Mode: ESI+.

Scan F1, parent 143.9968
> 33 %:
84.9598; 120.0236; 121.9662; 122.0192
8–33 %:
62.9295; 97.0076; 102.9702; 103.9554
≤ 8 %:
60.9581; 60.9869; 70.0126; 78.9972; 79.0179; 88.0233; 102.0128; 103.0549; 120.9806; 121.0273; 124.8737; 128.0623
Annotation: Not annotated. Retention time: 212 s.

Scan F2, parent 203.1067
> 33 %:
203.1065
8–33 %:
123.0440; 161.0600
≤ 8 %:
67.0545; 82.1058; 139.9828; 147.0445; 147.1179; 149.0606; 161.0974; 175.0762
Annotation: Ion formula C13H15O2+; adduct and structure open. Retention time: 222 s.
Assigned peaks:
67.0545 C5H7+
123.0440 C7H7O2+
147.0445 C9H7O2+
149.0606 C9H9O2+
161.0600 C10H9O2+
175.0762 C11H11O2+
203.1065 C13H15O2+ precursor
Chance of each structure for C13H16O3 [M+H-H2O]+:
0.10 spiro[3,4-dihydrochromene-2,1'-cyclopentane]-4,7-diol, Oc1ccc2c(c1)OC1(CCCC1)CC2O
0.90 none of these

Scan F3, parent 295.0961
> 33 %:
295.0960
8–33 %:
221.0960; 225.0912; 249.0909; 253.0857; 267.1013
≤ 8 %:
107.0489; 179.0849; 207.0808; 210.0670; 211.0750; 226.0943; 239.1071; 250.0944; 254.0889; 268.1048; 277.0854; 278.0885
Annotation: Ion formula C18H15O4+; adduct and structure open. Retention time: 203 s.
Assigned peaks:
107.0489 C7H7O+
207.0808 C15H11O+
211.0750 C14H11O2+
221.0960 C16H13O+
225.0912 C15H13O2+
239.1071 C16H15O2+
249.0909 C17H13O2+
253.0857 C16H13O3+
267.1013 C17H15O3+
277.0854 C18H13O3+
295.0960 C18H15O4+ precursor

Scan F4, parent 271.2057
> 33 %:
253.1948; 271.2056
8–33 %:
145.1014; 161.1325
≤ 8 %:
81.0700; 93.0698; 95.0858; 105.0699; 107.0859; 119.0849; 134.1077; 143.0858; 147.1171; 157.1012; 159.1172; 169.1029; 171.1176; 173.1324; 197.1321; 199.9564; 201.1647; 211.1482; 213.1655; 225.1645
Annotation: Ion formula C19H27O+; adduct and structure open. Likely class: Steroids and steroid derivatives. Retention time: 207 s.
Assigned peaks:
81.0700 C6H9+
93.0698 C7H9+
95.0858 C7H11+
105.0699 C8H9+
107.0859 C8H11+
119.0849 C9H11+
143.0858 C11H11+
145.1014 C11H13+
147.1171 C11H15+
157.1012 C12H13+
159.1172 C12H15+
161.1325 C12H17+
171.1176 C13H15+
173.1324 C13H17+
197.1321 C15H17+
201.1647 C15H21+
211.1482 C16H19+
225.1645 C17H21+
253.1948 C19H25+
271.2056 C19H27O+ precursor

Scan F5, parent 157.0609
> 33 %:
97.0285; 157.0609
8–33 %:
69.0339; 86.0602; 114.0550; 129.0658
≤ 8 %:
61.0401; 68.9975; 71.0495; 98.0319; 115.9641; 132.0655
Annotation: Ion formula C6H9N2O3+; adduct and structure open. May be an in-source fragment. Retention time: 237 s.
Assigned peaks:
68.9975 C3HO2+
69.0339 C4H5O+
86.0602 C4H8NO+
97.0285 C5H5O2+
114.0550 C5H8NO2+
129.0658 C5H9N2O2+
157.0609 C6H9N2O3+ precursor

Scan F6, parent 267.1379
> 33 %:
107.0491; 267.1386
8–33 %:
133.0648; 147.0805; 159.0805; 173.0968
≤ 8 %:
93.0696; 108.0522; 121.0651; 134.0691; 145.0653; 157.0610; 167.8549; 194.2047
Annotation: Ion formula C18H19O2+; adduct and structure open. Retention time: 222 s.
Assigned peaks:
107.0491 C7H7O+
121.0651 C8H9O+
133.0648 C9H9O+
147.0805 C10H11O+
159.0805 C11H11O+
173.0968 C12H13O+
267.1386 C18H19O2+ precursor

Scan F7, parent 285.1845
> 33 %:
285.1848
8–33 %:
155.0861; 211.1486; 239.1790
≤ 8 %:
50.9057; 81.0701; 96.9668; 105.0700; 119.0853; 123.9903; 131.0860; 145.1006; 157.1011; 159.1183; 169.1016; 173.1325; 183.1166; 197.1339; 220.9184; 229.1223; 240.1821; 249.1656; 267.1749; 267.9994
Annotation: Ion formula C19H25O2+; adduct and structure open. Retention time: 234 s.
Assigned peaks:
81.0701 C6H9+
105.0700 C8H9+
119.0853 C9H11+
131.0860 C10H11+
145.1006 C11H13+
155.0861 C12H11+
157.1011 C12H13+
169.1016 C13H13+
173.1325 C13H17+
183.1166 C14H15+
211.1486 C16H19+
229.1223 C15H17O2+
239.1790 C18H23+
267.1749 C19H23O+
285.1848 C19H25O2+ precursor

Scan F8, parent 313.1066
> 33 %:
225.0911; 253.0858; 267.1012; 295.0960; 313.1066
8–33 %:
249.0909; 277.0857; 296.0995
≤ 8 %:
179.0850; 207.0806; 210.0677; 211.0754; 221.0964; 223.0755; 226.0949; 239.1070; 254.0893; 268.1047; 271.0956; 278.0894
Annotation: Likely formula C18H16O5 ([M+H]+, ion C18H17O5+). Retention time: 203 s.
Assigned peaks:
211.0754 C14H11O2+
221.0964 C16H13O+
225.0911 C15H13O2+
239.1070 C16H15O2+
249.0909 C17H13O2+
253.0858 C16H13O3+
267.1012 C17H15O3+
271.0956 C16H15O4+
277.0857 C18H13O3+
295.0960 C18H15O4+
313.1066 C18H17O5+ precursor

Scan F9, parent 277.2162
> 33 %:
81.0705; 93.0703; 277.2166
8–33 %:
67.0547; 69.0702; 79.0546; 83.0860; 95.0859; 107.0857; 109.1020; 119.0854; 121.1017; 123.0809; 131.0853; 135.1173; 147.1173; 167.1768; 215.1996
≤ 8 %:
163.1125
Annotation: Ion formula C18H29O2+; adduct and structure open. Likely class: Fatty Acyls. Retention time: 229 s.
Assigned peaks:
67.0547 C5H7+
69.0702 C5H9+
79.0546 C6H7+
81.0705 C6H9+
83.0860 C6H11+
93.0703 C7H9+
95.0859 C7H11+
107.0857 C8H11+
109.1020 C8H13+
119.0854 C9H11+
121.1017 C9H13+
123.0809 C8H11O+
131.0853 C10H11+
135.1173 C10H15+
147.1173 C11H15+
163.1125 C11H15O+
277.2166 C18H29O2+ precursor

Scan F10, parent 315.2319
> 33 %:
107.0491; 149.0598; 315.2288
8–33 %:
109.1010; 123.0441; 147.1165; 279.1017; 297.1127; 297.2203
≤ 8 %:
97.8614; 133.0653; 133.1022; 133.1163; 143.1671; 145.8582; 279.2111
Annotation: Ion formula C21H31O2+; adduct and structure open. Retention time: 213 s.
Assigned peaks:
107.0491 C7H7O+
109.1010 C8H13+
123.0441 C7H7O2+
133.0653 C9H9O+
133.1022 C10H13+
147.1165 C11H15+
149.0598 C9H9O2+
279.2111 C21H27+
297.2203 C21H29O+
315.2288 C21H31O2+ precursor

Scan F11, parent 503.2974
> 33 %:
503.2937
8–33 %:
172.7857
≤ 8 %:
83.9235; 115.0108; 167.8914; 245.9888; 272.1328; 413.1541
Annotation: No confident match or formula. Retention time: 219 s.

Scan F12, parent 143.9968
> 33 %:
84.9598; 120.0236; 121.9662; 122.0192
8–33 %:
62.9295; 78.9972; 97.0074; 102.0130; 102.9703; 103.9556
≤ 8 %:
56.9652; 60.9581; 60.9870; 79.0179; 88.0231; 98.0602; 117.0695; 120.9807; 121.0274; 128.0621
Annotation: No confident match or formula. Retention time: 199 s.

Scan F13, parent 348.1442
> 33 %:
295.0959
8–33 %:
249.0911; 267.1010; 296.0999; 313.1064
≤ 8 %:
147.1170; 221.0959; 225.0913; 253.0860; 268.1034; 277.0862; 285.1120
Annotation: Ion formula C18H22NO6+; adduct and structure open. Retention time: 204 s.
Assigned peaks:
221.0959 C16H13O+
225.0913 C15H13O2+
249.0911 C17H13O2+
253.0860 C16H13O3+
267.1010 C17H15O3+
295.0959 C18H15O4+
313.1064 C18H17O5+

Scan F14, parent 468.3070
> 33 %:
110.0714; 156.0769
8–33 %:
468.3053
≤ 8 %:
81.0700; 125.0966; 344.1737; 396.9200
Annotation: Likely formula C24H41N3O6 ([M+H]+, ion C24H42N3O6+). Likely class: Carboxylic acids and derivatives. Retention time: 215 s.
Assigned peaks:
110.0714 C5H8N3+
156.0769 C6H10N3O2+
468.3053 C24H42N3O6+ precursor

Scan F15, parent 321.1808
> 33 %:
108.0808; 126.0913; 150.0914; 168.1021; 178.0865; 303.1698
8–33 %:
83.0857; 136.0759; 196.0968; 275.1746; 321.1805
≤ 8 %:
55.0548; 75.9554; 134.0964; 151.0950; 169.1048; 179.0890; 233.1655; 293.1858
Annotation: Likely formula C17H24N2O4 ([M+H]+, ion C17H25N2O4+). Retention time: 220 s.
Assigned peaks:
55.0548 C4H7+
83.0857 C6H11+
108.0808 C7H10N+
126.0913 C7H12NO+
134.0964 C9H12N+
136.0759 C8H10NO+
150.0914 C9H12NO+
168.1021 C9H14NO2+
178.0865 C10H12NO2+
196.0968 C10H14NO3+
233.1655 C14H21N2O+
275.1746 C16H23N2O2+
293.1858 C16H25N2O3+
303.1698 C17H23N2O3+
321.1805 C17H25N2O4+ precursor

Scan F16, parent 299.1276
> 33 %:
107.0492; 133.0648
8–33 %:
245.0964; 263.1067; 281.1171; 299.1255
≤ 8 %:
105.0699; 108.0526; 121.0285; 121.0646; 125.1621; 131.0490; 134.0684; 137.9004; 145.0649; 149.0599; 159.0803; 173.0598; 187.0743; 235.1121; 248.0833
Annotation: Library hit: Enterolactone; C18H18O4; [M+H]+; C1OC(=O)C(Cc2cccc(O)c2)C1Cc1cccc(O)c1. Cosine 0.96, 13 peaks. Retention time: 214 s.
Assigned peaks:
105.0699 C8H9+
107.0492 C7H7O+
121.0285 C7H5O2+
121.0646 C8H9O+
131.0490 C9H7O+
133.0648 C9H9O+
145.0649 C10H9O+
149.0599 C9H9O2+
159.0803 C11H11O+
173.0598 C11H9O2+
235.1121 C17H15O+
245.0964 C18H13O+
263.1067 C18H15O2+
281.1171 C18H17O3+
299.1255 C18H19O4+ precursor

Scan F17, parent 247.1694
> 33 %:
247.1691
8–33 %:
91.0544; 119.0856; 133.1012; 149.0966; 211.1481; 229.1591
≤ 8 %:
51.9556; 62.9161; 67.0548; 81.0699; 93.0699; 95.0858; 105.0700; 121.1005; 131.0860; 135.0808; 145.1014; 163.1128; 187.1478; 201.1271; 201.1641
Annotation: Ion formula C16H23O2+; adduct and structure open. Retention time: 224 s.
Assigned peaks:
67.0548 C5H7+
81.0699 C6H9+
91.0544 C7H7+
93.0699 C7H9+
95.0858 C7H11+
105.0700 C8H9+
119.0856 C9H11+
121.1005 C9H13+
131.0860 C10H11+
133.1012 C10H13+
135.0808 C9H11O+
145.1014 C11H13+
149.0966 C10H13O+
187.1478 C14H19+
201.1271 C14H17O+
201.1641 C15H21+
211.1481 C16H19+
229.1591 C16H21O+
247.1691 C16H23O2+ precursor

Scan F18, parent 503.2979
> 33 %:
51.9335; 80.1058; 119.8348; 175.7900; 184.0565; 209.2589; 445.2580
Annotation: Not annotated. Retention time: 231 s.

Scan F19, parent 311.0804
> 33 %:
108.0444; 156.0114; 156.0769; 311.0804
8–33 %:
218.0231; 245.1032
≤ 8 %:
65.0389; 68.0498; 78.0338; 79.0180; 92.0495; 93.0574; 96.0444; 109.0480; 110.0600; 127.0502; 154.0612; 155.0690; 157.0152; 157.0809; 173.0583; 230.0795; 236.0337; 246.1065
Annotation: Neutral formula C12H14N4O4S ([M+H]+); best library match Sulfadimethoxine, SMILES COc1cc(NS(=O)(=O)c2ccc(N)cc2)nc(OC)n1. Could also be Sulfadoxine (COc1ncnc(NS(=O)(=O)c2ccc(N)cc2)c1OC). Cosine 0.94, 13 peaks. Retention time: 216 s.
Assigned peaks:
65.0389 C5H5+
92.0495 C6H6N+
108.0444 C6H6NO+
110.0600 C6H8NO+
127.0502 C5H7N2O2+
154.0612 C6H8N3O2+
156.0114 C6H6NO2S+
156.0769 C6H10N3O2+
218.0231 C6H8N3O4S+
245.1032 C12H13N4O2+
311.0804 C12H15N4O4S+ precursor

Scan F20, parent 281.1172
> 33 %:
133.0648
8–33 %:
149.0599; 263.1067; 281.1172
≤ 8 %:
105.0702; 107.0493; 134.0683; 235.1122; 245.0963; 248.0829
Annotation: Ion formula C18H17O3+; adduct and structure open. Retention time: 214 s.
Assigned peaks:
107.0493 C7H7O+
133.0648 C9H9O+
149.0599 C9H9O2+
245.0963 C18H13O+
263.1067 C18H15O2+
281.1172 C18H17O3+ precursor
Chance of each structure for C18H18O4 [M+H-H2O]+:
0.30 Enterolactone, O=C1OCC(Cc2cccc(O)c2)C1Cc1cccc(O)c1
0.70 none of these

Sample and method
Organism: Rattus norvegicus
MS platform: Q Exactive
Method: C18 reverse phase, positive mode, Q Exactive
Material: cecum
Setting: site NY
Extract: 50% MeOH
Project: CMI - SEED - Cecum Metabolomics
